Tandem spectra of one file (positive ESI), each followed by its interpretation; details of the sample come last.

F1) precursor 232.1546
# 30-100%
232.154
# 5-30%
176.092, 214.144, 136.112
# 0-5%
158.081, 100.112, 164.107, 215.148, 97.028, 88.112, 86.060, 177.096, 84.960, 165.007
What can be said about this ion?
The ion is C11H22NO4+. (p = 0.95). Elutes at 32 s.
Peaks: 86.060: C4H8NO+ | 88.112: C5H14N+ | 97.028: C5H5O2+ | 100.112: C6H14N+ | 136.112: C9H14N+ (C2H8O4 lost) | 158.081: C7H12NO3+ (C4H10O lost) | 164.107: C10H14NO+ (CH8O3 lost) | 176.092: C7H14NO4+ (C4H8 lost) | 214.144: C11H20NO3+ (H2O lost) | 232.154: C11H22NO4+ (precursor)

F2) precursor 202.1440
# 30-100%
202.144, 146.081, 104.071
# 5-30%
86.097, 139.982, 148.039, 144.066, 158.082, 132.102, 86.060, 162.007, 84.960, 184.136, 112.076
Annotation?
The ion is C10H20NO3+. (p = 0.99). Elutes at 33 s.
Peaks: 86.060: C4H8NO+ | 86.097: C5H12N+ | 104.071: C4H10NO2+ (C6H10O lost) | 112.076: C6H10NO+ (C4H10O2 lost) | 132.102: C6H14NO2+ (C4H6O lost) | 144.066: C6H10NO3+ (C4H10 lost) | 146.081: C6H12NO3+ (C4H8 lost) | 158.082: C7H12NO3+ (C3H8 lost) | 202.144: C10H20NO3+ (precursor)

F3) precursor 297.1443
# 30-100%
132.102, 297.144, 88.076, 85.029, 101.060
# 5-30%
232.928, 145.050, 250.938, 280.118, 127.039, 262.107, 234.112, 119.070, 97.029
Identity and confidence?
C14H21N2O5+; most likely C14H17NO5 as [M+NH4]+. No structure assigned. (p = 0.75). Elutes at 33 s.
Peaks: 85.029: C4H5O2+ | 88.076: C4H10NO+ | 97.029: C5H5O2+ | 101.060: C5H9O2+ | 119.070: C5H11O3+ | 127.039: C6H7O3+ | 132.102: C6H14NO2+ | 145.050: C6H9O4+ | 234.112: C13H16NO3+ (CH5NO2 lost) | 262.107: C14H16NO4+ (H2O + NH3 lost) | 280.118: C14H18NO5+ (NH3 lost) | 297.144: C14H21N2O5+ (precursor)

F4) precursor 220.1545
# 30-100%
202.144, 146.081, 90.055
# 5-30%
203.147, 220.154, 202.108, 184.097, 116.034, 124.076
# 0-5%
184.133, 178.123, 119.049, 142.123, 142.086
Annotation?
C10H22NO4+; most likely C10H21NO4 as [M+H]+. No structure assigned. (p = 0.97). Elutes at 34 s.
Peaks: 90.055: C3H8NO2+ | 116.034: C4H6NO3+ | 124.076: C7H10NO+ (C3H12O3 lost) | 146.081: C6H12NO3+ (C4H10O lost) | 202.144: C10H20NO3+ (H2O lost) | 220.154: C10H22NO4+ (precursor)

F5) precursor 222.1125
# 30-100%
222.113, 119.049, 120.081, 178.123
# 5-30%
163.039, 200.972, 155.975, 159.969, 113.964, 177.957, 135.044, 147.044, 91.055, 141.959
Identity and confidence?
C12H16NO3+; most likely C12H15NO3 as [M+H]+. No structure assigned. (p = 0.92). Elutes at 38 s.
Peaks: 91.055: C7H7+ | 119.049: C8H7O+ | 120.081: C8H10N+ | 135.044: C8H7O2+ (C4H9NO lost) | 147.044: C9H7O2+ (C3H9NO lost) | 163.039: C9H7O3+ (C3H9N lost) | 178.123: C11H16NO+ (CO2 lost) | 222.113: C12H16NO3+ (precursor)

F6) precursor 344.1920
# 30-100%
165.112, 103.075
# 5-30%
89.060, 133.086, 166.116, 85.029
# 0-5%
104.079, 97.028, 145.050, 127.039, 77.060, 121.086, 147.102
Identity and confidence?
C13H30NO9+; most likely C13H26O9 as [M+NH4]+. No structure assigned. Likely class: Organooxygen compounds. (p = 1.00). Elutes at 38 s.
Ranked candidates for C13H26O9 [M+NH4]+: COCCOCCOCCOC1OC(CO)C(O)C(O)C1O (in silico) (20%) | none of these (80%)
Peaks: 85.029: C4H5O2+ | 89.060: C4H9O2+ | 103.075: C5H11O2+ | 133.086: C6H13O3+ | 165.112: C7H17O4+

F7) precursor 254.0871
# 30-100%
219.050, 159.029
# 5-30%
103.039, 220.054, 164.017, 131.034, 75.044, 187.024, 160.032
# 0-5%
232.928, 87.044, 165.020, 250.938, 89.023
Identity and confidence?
C8H16NO8+; most likely C8H12O8 as [M+NH4]+. No structure assigned. (p = 0.98). Elutes at 40 s.
Ranked candidates for C8H12O8 [M+NH4]+: COC(=O)C(O)C(O)(C(=O)OC)C(=O)OC (in silico) (13%) | COC(=O)C(O)C(O)(CC(=O)O)C(=O)OC (9%) | none of these (78%)
Peaks: 75.044: C3H7O2+ | 103.039: C4H7O3+ | 131.034: C5H7O4+ | 159.029: C6H7O5+ (C2H9NO3 lost) | 187.024: C7H7O6+ (CH9NO2 lost) | 219.050: C8H11O7+ (H2O + NH3 lost)

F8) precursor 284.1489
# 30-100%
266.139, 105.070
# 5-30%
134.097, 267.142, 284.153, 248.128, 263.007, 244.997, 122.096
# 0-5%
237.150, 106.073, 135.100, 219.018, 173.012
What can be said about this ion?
C14H22NO5+; most likely C14H21NO5 as [M+H]+. No structure assigned. (p = 0.99). Elutes at 41 s.
Ranked candidates for C14H21NO5 [M+H]+: 3,4,5,6-tetrahydroxy-2-(2-phenylethylamino)hexanal, O=CC(NCCc1ccccc1)C(O)C(O)C(O)CO (14%) | OCC1OC(O)(CNCCc2ccccc2)C(O)C1O (in silico) (5%) | OC1COC(O)(CNCCc2ccccc2)C(O)C1O (in silico) (5%) | OCC1(O)OC(CNCCc2ccccc2)C(O)C1O (3%) | none of these (73%)
Peaks: 105.070: C8H9+ | 122.096: C8H12N+ | 134.097: C9H12N+ | 248.128: C14H18NO3+ (2 H2O lost) | 266.139: C14H20NO4+ (H2O lost) | 284.153: C14H22NO5+ (precursor)

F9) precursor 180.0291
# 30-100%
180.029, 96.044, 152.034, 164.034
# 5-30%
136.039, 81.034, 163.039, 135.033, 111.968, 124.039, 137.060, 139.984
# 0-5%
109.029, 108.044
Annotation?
The ion is C8H6NO4+. (p = 0.98). Elutes at 42 s.
Ranked candidates: 7-hydroxy-4H-1,4-benzoxazine-2,3-dione, O=c1[nH]c2ccc(O)cc2oc1=O as [M+H]+ (9%) | TRIBOA, O=C1C(O)Oc2cc(O)ccc2N1O as [M+H-H2O]+ (6%) | none of these (85%)
Peaks: 81.034: C5H5O+ (C3HNO3 lost) | 96.044: C5H6NO+ (C3O3 lost) | 108.044: C6H6NO+ (C2O3 lost) | 109.029: C6H5O2+ (C2HNO2 lost) | 124.039: C6H6NO2+ (C2O2 lost) | 136.039: C7H6NO2+ (CO2 lost) | 152.034: C7H6NO3+ (CO lost) | 180.029: C8H6NO4+ (precursor)

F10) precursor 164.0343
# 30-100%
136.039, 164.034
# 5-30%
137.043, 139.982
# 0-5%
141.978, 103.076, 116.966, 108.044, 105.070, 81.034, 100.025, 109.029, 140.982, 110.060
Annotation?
The ion is C8H6NO3+. (p = 0.99). Elutes at 46 s.
Ranked candidates for C8H5NO3 [M+H]+: 6-hydroxy-1,3-benzoxazole-2-carbaldehyde, O=Cc1nc2ccc(O)cc2o1 (24%) | 5-hydroxy-1,3-benzoxazole-2-carbaldehyde, O=Cc1nc2cc(O)ccc2o1 (12%) | none of these (64%)
Peaks: 136.039: C7H6NO2+ (CO lost) | 164.034: C8H6NO3+ (precursor)

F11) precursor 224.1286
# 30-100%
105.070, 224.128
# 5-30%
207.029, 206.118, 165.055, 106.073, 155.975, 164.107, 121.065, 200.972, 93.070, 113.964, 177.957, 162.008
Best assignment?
The ion is C12H18NO3+. (p = 0.99). Elutes at 50 s.
Peaks: 93.070: C7H9+ | 105.070: C8H9+ | 121.065: C8H9O+ | 164.107: C10H14NO+ (C2H4O2 lost) | 165.055: C9H9O3+ (C3H9N lost) | 206.118: C12H16NO2+ (H2O lost) | 224.128: C12H18NO3+ (precursor)

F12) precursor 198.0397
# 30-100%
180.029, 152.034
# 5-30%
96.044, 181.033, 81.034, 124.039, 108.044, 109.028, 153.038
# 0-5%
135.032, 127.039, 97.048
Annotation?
The ion is C8H8NO5+. (p = 1.00). Elutes at 50 s.
Peaks: 81.034: C5H5O+ | 96.044: C5H6NO+ | 108.044: C6H6NO+ (C2H2O4 lost) | 109.028: C6H5O2+ (C2H3NO3 lost) | 124.039: C6H6NO2+ (C2H2O3 lost) | 152.034: C7H6NO3+ (CH2O2 lost) | 180.029: C8H6NO4+ (H2O lost)

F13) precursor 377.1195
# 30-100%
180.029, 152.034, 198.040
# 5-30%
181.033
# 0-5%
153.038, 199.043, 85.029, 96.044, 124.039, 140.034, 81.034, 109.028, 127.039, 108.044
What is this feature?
Level 3: related to the [M+NH4]+ ion of HMBOA + O-Hex, COc1ccc2c(c1)OC(OC1OC(CO)C(O)C(O)C1O)C(=O)N2, with +O -CH2 (+1.9793 Da). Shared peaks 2, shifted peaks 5. Likely C14H17NO10, observed as [M+NH4]+. The link is tentative. Elutes at 53 s.
Peaks: 81.034: C5H5O+ | 85.029: C4H5O2+ | 124.039: C6H6NO2+ | 152.034: C7H6NO3+ | 180.029: C8H6NO4+ | 198.040: C8H8NO5+

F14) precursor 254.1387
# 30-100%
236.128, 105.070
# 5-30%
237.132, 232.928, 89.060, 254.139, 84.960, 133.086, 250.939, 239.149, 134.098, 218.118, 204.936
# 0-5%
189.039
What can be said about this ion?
C13H20NO4+; most likely C13H19NO4 as [M+H]+. No structure assigned. (p = 0.91). Elutes at 57 s.
Peaks: 89.060: C4H9O2+ | 105.070: C8H9+ | 133.086: C6H13O3+ | 218.118: C13H16NO2+ (2 H2O lost) | 236.128: C13H18NO3+ (H2O lost) | 254.139: C13H20NO4+ (precursor)

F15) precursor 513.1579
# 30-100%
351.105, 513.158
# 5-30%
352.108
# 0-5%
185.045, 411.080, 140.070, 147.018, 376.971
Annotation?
C21H30NaO13+; most likely C21H30O13 as [M+Na]+. No structure assigned. (p = 0.97). Elutes at 57 s.
Peaks: 351.105: C15H20NaO8+ | 513.158: C21H30NaO13+ (precursor)

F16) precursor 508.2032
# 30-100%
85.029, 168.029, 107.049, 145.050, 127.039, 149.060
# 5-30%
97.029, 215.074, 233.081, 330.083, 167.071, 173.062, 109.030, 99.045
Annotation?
The ion is C21H34NO13+. (p = 1.00). Elutes at 59 s.
Peaks: 85.029: C4H5O2+ | 97.029: C5H5O2+ | 99.045: C5H7O2+ | 107.049: C7H7O+ | 127.039: C6H7O3+ | 145.050: C6H9O4+ | 149.060: C9H9O2+ | 167.071: C9H11O3+ | 168.029: C7H6NO4+ | 215.074: C16H9N+• | 233.081: C13H13O4+ | 330.083: C13H16NO9+

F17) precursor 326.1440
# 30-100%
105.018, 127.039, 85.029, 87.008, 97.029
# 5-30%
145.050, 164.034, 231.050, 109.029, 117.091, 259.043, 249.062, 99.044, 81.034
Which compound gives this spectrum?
The ion is C12H24NO9+. Likely class: Organooxygen compounds. (p = 1.00). Elutes at 63 s.
Peaks: 81.034: C5H5O+ | 85.029: C4H5O2+ | 87.008: C3H3O3+ | 97.029: C5H5O2+ | 99.044: C5H7O2+ | 105.018: C3H5O4+ | 109.029: C6H5O2+ | 117.091: C6H13O2+ | 127.039: C6H7O3+ | 145.050: C6H9O4+ | 164.034: C8H6NO3+ | 231.050: C9H11O7+ (C3H13NO2 lost) | 249.062: C9H13O8+ (C3H11NO lost)

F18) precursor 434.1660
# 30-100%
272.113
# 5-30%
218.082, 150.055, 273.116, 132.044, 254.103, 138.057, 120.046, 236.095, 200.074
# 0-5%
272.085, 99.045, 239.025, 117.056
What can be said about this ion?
C18H28NO11+; most likely C18H27NO11 as [M+H]+. No structure assigned. (p = 1.00). Elutes at 64 s.
Ranked candidates for C18H27NO11 [M+H]+: O=C(O)c1ccccc1NCC(O)C(OC1OC(CO)C(O)C(O)C1O)C(O)CO (in silico) (11%) | O=C(O)c1ccccc1NCC(O)C(O)C(O)COC1OC(CO)C(O)C(O)C1O (in silico) (6%) | O=C(O)c1ccccc1NCC(O)C(O)C(CO)OC1OC(CO)C(O)C(O)C1O (in silico) (3%) | none of these (80%)
Peaks: 99.045: C5H7O2+ | 132.044: C8H6NO+ | 150.055: C8H8NO2+ | 218.082: C12H12NO3+ | 254.103: C12H16NO5+ | 272.113: C12H18NO6+

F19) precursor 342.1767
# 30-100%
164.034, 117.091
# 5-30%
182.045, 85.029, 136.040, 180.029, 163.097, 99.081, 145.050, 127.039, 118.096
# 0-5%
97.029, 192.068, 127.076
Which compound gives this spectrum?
The ion is C13H28NO9+. (p = 0.97). Elutes at 64 s.
Peaks: 85.029: C4H5O2+ | 97.029: C5H5O2+ | 99.081: C6H11O+ | 117.091: C6H13O2+ | 127.039: C6H7O3+ | 145.050: C6H9O4+ | 163.097: C7H15O4+ | 164.034: C8H6NO3+ | 180.029: C8H6NO4+ | 182.045: C8H8NO4+

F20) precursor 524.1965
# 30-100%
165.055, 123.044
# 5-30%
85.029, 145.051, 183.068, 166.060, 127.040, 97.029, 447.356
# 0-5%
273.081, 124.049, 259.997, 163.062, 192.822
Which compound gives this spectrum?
C21H34NO14+; most likely C21H30O14 as [M+NH4]+. No structure assigned. (p = 0.99). Elutes at 66 s.
Ranked candidates for C21H30O14 [M+NH4]+: Perseitol Heptaacetate, CC(=O)OCC(OC(C)=O)C(OC(C)=O)C(OC(C)=O)C(OC(C)=O)C(COC(C)=O)OC(C)=O (14%) | none of these (86%)
Peaks: 85.029: C4H5O2+ | 97.029: C5H5O2+ | 123.044: C7H7O2+ | 165.055: C9H9O3+ | 183.068: C12H9NO+•

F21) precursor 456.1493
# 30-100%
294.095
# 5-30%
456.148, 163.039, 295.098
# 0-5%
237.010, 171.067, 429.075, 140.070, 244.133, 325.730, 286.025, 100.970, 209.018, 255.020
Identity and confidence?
C18H27NNaO11+; most likely C18H27NO11 as [M+Na]+. No structure assigned. Another ion of the same compound would help confirm this. (p = 0.91). Elutes at 67 s.
Peaks: 163.039: C9H7O3+ | 294.095: C12H17NNaO6+ | 456.148: C18H27NNaO11+ (precursor)

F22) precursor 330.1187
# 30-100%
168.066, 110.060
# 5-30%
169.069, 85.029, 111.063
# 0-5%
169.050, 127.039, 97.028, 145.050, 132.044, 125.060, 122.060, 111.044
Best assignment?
C14H20NO8+; most likely C14H19NO8 as [M+H]+. No structure assigned. (p = 1.00). Elutes at 68 s.
Ranked candidates for C14H19NO8 [M+H]+: O=C(CO)Nc1ccccc1OC1OC(CO)C(O)C(O)C1O (in silico) (17%) | O=C(CO)Nc1ccc(OC2OC(CO)C(O)C(O)C2O)cc1 (in silico) (3%) | none of these (80%)
Peaks: 85.029: C4H5O2+ | 110.060: C6H8NO+ | 168.066: C8H10NO3+ | 169.050: C8H9O4+

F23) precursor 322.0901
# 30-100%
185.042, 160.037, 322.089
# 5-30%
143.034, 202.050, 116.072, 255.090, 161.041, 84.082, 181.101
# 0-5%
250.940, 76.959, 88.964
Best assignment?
C13H17NNaO7+; most likely C13H17NO7 as [M+Na]+. No structure assigned. (p = 0.98). Elutes at 75 s.
Ranked candidates for C13H17NO7 [M+Na]+: anthraniloyl-O-glucose, Nc1ccccc1C(=O)OC1OC(CO)C(O)C(O)C1O (36%) | O=C(O)c1ccccc1NC1OC(CO)C(O)C(O)C1O (7%) | none of these (57%)
Peaks: 84.082: C5H10N+ | 116.072: C5H10NO2+ | 143.034: C6H7O4+ | 160.037: C7H7NNaO2+ | 185.042: C6H10NaO5+ | 202.050: C11H8NO3+ | 322.089: C13H17NNaO7+ (precursor)

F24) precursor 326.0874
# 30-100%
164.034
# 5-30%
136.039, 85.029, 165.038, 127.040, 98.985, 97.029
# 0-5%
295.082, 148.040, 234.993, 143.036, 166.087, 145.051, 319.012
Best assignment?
C14H16NO8+; most likely C14H15NO8 as [M+H]+. No structure assigned. (p = 0.92). Elutes at 76 s.
Ranked candidates: DIBOA + O-Hex, O=C1C(OC2OC(CO)C(O)C(O)C2O)Oc2ccccc2N1O as [M+H-H2O]+ (6%) | O=C1Nc2c(OC3OC(CO)C(O)C(O)C3O)cccc2C1=O as [M+H]+ (in silico) (4%) | O=C1Nc2ccc(OC3OC(CO)C(O)C(O)C3O)cc2C1=O as [M+H]+ (in silico) (3%) | none of these (87%)
Peaks: 85.029: C4H5O2+ | 97.029: C5H5O2+ | 136.039: C7H6NO2+ | 164.034: C8H6NO3+

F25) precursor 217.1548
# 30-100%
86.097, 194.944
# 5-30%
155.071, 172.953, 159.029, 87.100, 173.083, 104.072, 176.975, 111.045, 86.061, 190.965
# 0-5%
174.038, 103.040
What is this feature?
C10H21N2O3+; most likely C10H20N2O3 as [M+H]+. No structure assigned. Likely class: Carboxylic acids and derivatives. (p = 0.95). Elutes at 78 s.
Peaks: 86.061: C4H8NO+ | 86.097: C5H12N+ | 104.072: C4H10NO2+

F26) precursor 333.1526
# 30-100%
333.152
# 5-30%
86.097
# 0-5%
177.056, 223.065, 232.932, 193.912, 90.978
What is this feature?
No annotation. Elutes at 85 s.

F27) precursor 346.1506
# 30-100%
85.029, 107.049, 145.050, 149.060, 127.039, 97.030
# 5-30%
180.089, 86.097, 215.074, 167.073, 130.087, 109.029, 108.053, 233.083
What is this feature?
The ion is C15H24NO8+. (p = 1.00). Elutes at 89 s.
Peaks: 85.029: C4H5O2+ | 107.049: C7H7O+ | 109.029: C6H5O2+ | 127.039: C6H7O3+ | 145.050: C6H9O4+ | 149.060: C9H9O2+ | 167.073: C12H9N+•

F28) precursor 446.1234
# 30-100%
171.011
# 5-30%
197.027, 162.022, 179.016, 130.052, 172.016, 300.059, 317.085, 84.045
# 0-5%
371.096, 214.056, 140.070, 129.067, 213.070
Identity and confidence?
C17H24N3O9S+; most likely C17H23N3O9S as [M+H]+. No structure assigned. Likely class: Carboxylic acids and derivatives. (p = 0.98). Elutes at 91 s.
Ranked candidates for C17H23N3O9S [M+H]+: COc1cc(O)cc(SCC(NC(=O)CCC(N)C(=O)O)C(=O)NCC(=O)O)c1O (7%) | Cc1c(O)cc(O)c(O)c1SCC(NC(=O)CCC(N)C(=O)O)C(=O)NCC(=O)O (in silico) (4%) | Cc1cc(O)c(O)c(O)c1SCC(NC(=O)CCC(N)C(=O)O)C(=O)NCC(=O)O (in silico) (4%) | Cc1c(SCC(NC(=O)CCC(N)C(=O)O)C(=O)NCC(=O)O)cc(O)c(O)c1O (in silico) (3%) | none of these (82%)
Peaks: 84.045: C4H6NO+ | 162.022: C5H8NO3S+ | 171.011: C7H7O3S+ | 179.016: C9H7O2S+ | 197.027: C9H9O3S+

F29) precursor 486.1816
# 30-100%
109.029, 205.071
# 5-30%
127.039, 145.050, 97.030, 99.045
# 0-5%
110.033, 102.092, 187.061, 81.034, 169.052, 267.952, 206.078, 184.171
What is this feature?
C18H32NO14+; most likely C18H28O14 as [M+NH4]+. No structure assigned. (p = 0.98). Elutes at 91 s.
Ranked candidates for C18H28O14 [M+NH4]+: CC(=O)OCC1OC(OC2(COC(C)=O)OC(CO)C(O)C2O)C(O)C(OC(C)=O)C1O (6%) | CC(=O)OCC1OC(CO)(OC2OC(CO)C(O)C(OC(C)=O)C2O)C(O)C1OC(C)=O (5%) | CC(=O)OCC1OC(OC2(CO)OC(COC(C)=O)C(OC(C)=O)C2O)C(O)C(O)C1O (4%) | none of these (85%)
Peaks: 81.034: C5H5O+ | 109.029: C6H5O2+ | 127.039: C6H7O3+ | 145.050: C6H9O4+ | 187.061: C8H11O5+ | 205.071: C8H13O6+

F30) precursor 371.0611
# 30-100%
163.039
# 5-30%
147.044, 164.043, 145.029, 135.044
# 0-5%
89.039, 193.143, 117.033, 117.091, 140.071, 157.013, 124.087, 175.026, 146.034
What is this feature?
C15H15O11+; most likely C15H14O11 as [M+H]+. No structure assigned. (p = 0.98). Elutes at 94 s.
Ranked candidates for C15H14O11 [M+H]+: 2-O-Caffeoylhydroxycitric acid, O=C(O)CC(O)(C(=O)O)C(OC(=O)C=Cc1ccc(O)c(O)c1)C(=O)O (17%) | none of these (83%)
Peaks: 135.044: C8H7O2+ | 145.029: C9H5O2+ | 147.044: C9H7O2+ | 163.039: C9H7O3+

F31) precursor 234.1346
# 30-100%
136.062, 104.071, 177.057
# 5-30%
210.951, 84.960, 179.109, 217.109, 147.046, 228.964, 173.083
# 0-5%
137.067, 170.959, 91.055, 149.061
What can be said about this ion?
Unknown. Elutes at 95 s.

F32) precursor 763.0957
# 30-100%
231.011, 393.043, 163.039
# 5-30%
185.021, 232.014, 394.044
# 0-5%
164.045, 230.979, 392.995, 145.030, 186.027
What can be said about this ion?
The ion is C30H28NaO22+. (p = 0.93). Elutes at 96 s.
Ranked candidates for C15H14O11 [2M+Na]+: 2-O-Caffeoylhydroxycitric acid, O=C(O)CC(O)(C(=O)O)C(OC(=O)C=Cc1ccc(O)c(O)c1)C(=O)O (30%) | none of these (70%)
Peaks: 163.039: C9H7O3+ | 185.021: C9H6NaO3+ | 231.011: C6H8NaO8+

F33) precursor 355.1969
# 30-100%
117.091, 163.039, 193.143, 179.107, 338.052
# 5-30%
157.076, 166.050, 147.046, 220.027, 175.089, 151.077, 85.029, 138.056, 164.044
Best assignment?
C15H31O9+; most likely C15H30O9 as [M+H]+. No structure assigned. (p = 0.93). Elutes at 97 s.
Peaks: 85.029: C4H5O2+ | 117.091: C6H13O2+ | 163.039: C9H7O3+ | 179.107: C11H15O2+ | 193.143: C9H21O4+

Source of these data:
Organism or sample type: Zea mays
MS platform: Q-Exactive
Preparation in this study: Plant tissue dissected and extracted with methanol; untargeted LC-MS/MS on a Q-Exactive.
Material: corn plant tissue
Extract: methanol
Treatment: untreated control
Dataset: Corn-Bacillus Interaction V
